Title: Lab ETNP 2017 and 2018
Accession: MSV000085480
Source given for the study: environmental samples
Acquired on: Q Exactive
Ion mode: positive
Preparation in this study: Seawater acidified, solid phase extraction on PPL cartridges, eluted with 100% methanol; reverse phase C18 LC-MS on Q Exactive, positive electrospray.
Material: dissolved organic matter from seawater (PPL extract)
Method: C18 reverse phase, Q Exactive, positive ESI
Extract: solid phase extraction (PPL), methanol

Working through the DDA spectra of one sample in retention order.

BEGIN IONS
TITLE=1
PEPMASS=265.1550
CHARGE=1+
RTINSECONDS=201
265.156 100 precursor
247.145 54 C14H19N2O2+ loss of H2O
219.150 15 C13H19N2O+ loss of CH2O2
247.109 10
203.119 4 C12H15N2O+ loss of C2H6O2
120.081 3 C8H10N+
138.103 3
248.128 3 C14H18NO3+ loss of NH3
220.098 3 C12H14NO3+ loss of C2H7N
206.118 2 C12H16NO2+ loss of C2H5NO
219.114 2
173.096 2
176.108 2
123.079 2
END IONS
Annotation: Composition C14H21N2O3+; not identified further.

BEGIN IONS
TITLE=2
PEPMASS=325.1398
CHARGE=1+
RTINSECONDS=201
325.139 100 precursor
136.076 93 C8H10NO+
307.128 64
153.102 54 C8H13N2O+
278.139 37
218.118 31 C13H16NO2+
308.114 30 C15H18NO6+ loss of NH3
279.132 25
262.108 24 C14H16NO4+ loss of CH5NO2
173.096 21 C12H13O+
280.118 21 C14H18NO5+ loss of CH3NO
261.116 21
124.076 20 C7H10NO+
289.113 18
END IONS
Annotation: Composition C15H21N2O6+; not identified further.

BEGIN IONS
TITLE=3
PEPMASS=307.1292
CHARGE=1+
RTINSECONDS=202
307.129 100 precursor
289.118 34 C15H17N2O4+ loss of H2O
261.123 17 C14H17N2O3+ loss of CH2O2
234.040 14 C11H8NO5+ loss of C4H11N
289.155 11
173.096 8 C12H13O+
201.091 7 C13H13O2+
215.105 7
124.076 7 C7H10NO+
290.103 7 C15H16NO5+ loss of NH3
275.103 6 C14H15N2O4+ loss of CH4O
145.101 6 C11H13+
244.098 6 C14H14NO3+ loss of CH5NO2
187.111 5 C13H15O+
END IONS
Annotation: Composition C15H19N2O5+; not identified further.
